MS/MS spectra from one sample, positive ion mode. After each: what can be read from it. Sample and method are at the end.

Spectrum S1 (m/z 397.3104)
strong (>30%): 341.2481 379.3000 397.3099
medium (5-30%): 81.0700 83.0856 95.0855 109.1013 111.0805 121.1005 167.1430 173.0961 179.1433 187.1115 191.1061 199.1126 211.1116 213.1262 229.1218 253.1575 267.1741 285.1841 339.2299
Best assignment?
Ion formula probably C27H41O2+. Confidence 0.85. Observed at 11.9 min.
Assigned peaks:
397.3099 precursor
379.3000 C27H39O+ (H2O lost)
341.2481 C23H33O2+ (C4H8 lost)
285.1841 C19H25O2+
267.1741 C19H23O+
229.1218 C15H17O2+
211.1116 C15H15O+
199.1126 C14H15O+
191.1061 C12H15O2+
187.1115 C13H15O+
179.1433 C12H19O+
173.0961 C12H13O+
167.1430 C11H19O+
111.0805 C7H11O+
109.1013 C8H13+
95.0855 C7H11+
83.0856 C6H11+
81.0700 C6H9+

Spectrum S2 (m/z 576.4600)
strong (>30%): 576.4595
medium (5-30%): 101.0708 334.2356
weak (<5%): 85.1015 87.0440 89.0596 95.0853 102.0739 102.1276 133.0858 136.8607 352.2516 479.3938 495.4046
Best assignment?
C33H63NNaO5+; most likely C33H63NO5 as [M+Na]+. No structure assigned. Likely class: Carboxylic acids and derivatives. This ion alone may not settle the call. Confidence 0.93. Observed at 13.1 min.
Assigned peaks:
576.4595 precursor
495.4046 C30H55O5+ (C3H8NNa lost)
334.2356 C18H33NNaO3+
102.1276 C6H16N+
95.0853 C7H11+
87.0440 C4H7O2+
85.1015 C6H13+

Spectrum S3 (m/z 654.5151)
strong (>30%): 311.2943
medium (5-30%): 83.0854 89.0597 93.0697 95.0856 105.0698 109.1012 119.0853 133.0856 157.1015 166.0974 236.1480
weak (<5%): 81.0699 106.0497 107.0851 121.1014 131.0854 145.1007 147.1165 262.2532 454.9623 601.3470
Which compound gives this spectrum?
C34H72NO10+; most likely C34H68O10 as [M+NH4]+. No structure assigned. Confidence 0.96. Observed at 12.0 min.
Assigned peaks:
311.2943 C20H39O2+
262.2532 C18H32N+
157.1015 C12H13+
147.1165 C11H15+
145.1007 C11H13+
131.0854 C10H11+
119.0853 C9H11+
109.1012 C8H13+
107.0851 C8H11+
105.0698 C8H9+
95.0856 C7H11+
93.0697 C7H9+
83.0854 C6H11+
81.0699 C6H9+
Chance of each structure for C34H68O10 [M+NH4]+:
26% CCCCCCCCCCCCCCCCCC(=O)OCCOCCOCCOCCOCCOCCOCCOCCO
74% something else

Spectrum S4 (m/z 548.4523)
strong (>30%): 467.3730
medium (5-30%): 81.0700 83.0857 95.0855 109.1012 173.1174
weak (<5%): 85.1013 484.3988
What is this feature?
C30H62NO7+; most likely C30H58O7 as [M+NH4]+. No structure assigned. Confidence 0.95. Observed at 12.4 min.
Assigned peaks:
484.3988 C28H54NO5+ (C2H8O2 lost)
467.3730 C28H51O5+ (C2H11NO2 lost)
173.1174 C9H17O3+
109.1012 C8H13+
95.0855 C7H11+
85.1013 C6H13+
83.0857 C6H11+
81.0700 C6H9+

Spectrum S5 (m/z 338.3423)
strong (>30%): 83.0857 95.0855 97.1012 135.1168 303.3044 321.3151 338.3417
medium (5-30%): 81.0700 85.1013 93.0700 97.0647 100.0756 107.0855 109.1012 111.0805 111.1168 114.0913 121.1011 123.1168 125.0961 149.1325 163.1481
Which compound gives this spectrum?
C22H44NO+; most likely C22H43NO as [M+H]+. No structure assigned. Likely class: Fatty Acyls. Confidence 0.96. Observed at 12.5 min.
Assigned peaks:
338.3417 precursor
321.3151 C22H41O+ (NH3 lost)
303.3044 C22H39+ (H2O + NH3 lost)
163.1481 C12H19+
149.1325 C11H17+
135.1168 C10H15+
125.0961 C8H13O+
123.1168 C9H15+
114.0913 C6H12NO+
111.1168 C8H15+
111.0805 C7H11O+
109.1012 C8H13+
107.0855 C8H11+
100.0756 C5H10NO+
97.1012 C7H13+
97.0647 C6H9O+
95.0855 C7H11+
93.0700 C7H9+
85.1013 C6H13+
83.0857 C6H11+
81.0700 C6H9+

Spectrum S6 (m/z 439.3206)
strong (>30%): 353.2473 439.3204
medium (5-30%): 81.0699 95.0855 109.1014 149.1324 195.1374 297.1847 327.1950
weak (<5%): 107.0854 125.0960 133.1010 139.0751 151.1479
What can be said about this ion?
Composition C29H43O3+; not identified further. Confidence 0.97. Observed at 11.2 min.
Assigned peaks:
439.3204 precursor
353.2473 C24H33O2+ (C5H10O lost)
327.1950 C21H27O3+
297.1847 C20H25O2+
195.1374 C12H19O2+
151.1479 C11H19+
149.1324 C11H17+
139.0751 C8H11O2+
133.1010 C10H13+
125.0960 C8H13O+
109.1014 C8H13+
107.0854 C8H11+
95.0855 C7H11+
81.0699 C6H9+

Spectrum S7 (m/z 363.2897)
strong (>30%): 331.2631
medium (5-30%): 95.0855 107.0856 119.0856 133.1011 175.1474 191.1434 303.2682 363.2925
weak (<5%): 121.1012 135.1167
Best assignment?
Composition C23H39O3+; not identified further. Confidence 1.00. Observed at 11.4 min.
Assigned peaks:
363.2925 precursor
331.2631 C22H35O2+ (CH4O lost)
303.2682 C21H35O+ (C2H4O2 lost)
191.1434 C13H19O+
175.1474 C13H19+
135.1167 C10H15+
133.1011 C10H13+
119.0856 C9H11+
107.0856 C8H11+
95.0855 C7H11+

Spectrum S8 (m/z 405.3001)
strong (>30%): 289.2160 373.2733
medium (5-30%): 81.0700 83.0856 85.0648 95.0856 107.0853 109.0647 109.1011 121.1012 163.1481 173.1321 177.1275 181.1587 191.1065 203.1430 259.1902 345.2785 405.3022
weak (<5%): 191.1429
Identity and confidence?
Composition C25H41O4+; not identified further. Confidence 0.97. Observed at 11.6 min.
Assigned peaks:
405.3022 precursor
373.2733 C24H37O3+ (CH4O lost)
345.2785 C23H37O2+ (C2H4O2 lost)
289.2160 C19H29O2+
259.1902 C14H27O4+
203.1430 C14H19O+
191.1429 C13H19O+
191.1065 C12H15O2+
181.1587 C12H21O+
177.1275 C12H17O+
173.1321 C13H17+
163.1481 C12H19+
109.1011 C8H13+
109.0647 C7H9O+
107.0853 C8H11+
95.0856 C7H11+
85.0648 C5H9O+
83.0856 C6H11+
81.0700 C6H9+

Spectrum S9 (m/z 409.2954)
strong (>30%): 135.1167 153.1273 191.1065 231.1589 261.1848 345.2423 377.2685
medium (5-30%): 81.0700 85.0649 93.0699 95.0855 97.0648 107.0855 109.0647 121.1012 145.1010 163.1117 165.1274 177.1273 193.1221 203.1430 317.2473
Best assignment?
C24H41O5+; most likely C24H40O5 as [M+H]+. No structure assigned. Confidence 0.90. Observed at 11.3 min.
Assigned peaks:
377.2685 C23H37O4+ (CH4O lost)
345.2423 C22H33O3+ (C2H8O2 lost)
317.2473 C21H33O2+ (C3H8O3 lost)
261.1848 C17H25O2+
231.1589 C12H23O4+
203.1430 C14H19O+
193.1221 C12H17O2+
191.1065 C12H15O2+
177.1273 C12H17O+
165.1274 C11H17O+
163.1117 C11H15O+
153.1273 C10H17O+
145.1010 C11H13+
135.1167 C10H15+
109.0647 C7H9O+
107.0855 C8H11+
97.0648 C6H9O+
95.0855 C7H11+
93.0699 C7H9+
85.0649 C5H9O+
81.0700 C6H9+

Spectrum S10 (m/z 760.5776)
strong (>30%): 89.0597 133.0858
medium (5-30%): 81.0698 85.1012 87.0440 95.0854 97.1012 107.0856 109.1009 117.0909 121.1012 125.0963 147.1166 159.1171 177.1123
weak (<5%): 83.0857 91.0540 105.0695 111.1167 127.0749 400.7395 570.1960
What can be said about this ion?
C38H82NO13+; most likely C38H78O13 as [M+NH4]+. No structure assigned. Likely class: Organooxygen compounds. Confidence 0.96. Observed at 11.3 min.
Assigned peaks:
177.1123 C8H17O4+
159.1171 C12H15+
147.1166 C11H15+
133.0858 C6H13O3+
127.0749 C7H11O2+
125.0963 C8H13O+
117.0909 C6H13O2+
111.1167 C8H15+
109.1009 C8H13+
107.0856 C8H11+
105.0695 C8H9+
97.1012 C7H13+
95.0854 C7H11+
91.0540 C7H7+
89.0597 C4H9O2+
87.0440 C4H7O2+
85.1012 C6H13+
83.0857 C6H11+
81.0698 C6H9+
Chance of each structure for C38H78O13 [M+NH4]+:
48% CCCCCCCCCCCCCCOCCOCCOCCOCCOCCOCCOCCOCCOCCOCCOCCOCCO
52% something else

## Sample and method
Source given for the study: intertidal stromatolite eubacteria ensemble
Instrument: Q Exactive
Study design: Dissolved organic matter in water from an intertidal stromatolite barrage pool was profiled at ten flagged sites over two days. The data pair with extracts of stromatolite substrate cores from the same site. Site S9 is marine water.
Material: pool water (dissolved organic matter)
Site: S2
Method: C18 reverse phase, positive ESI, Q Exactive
Setting: stromatolite barrage pool
Extract: methanol (100%)
Dataset: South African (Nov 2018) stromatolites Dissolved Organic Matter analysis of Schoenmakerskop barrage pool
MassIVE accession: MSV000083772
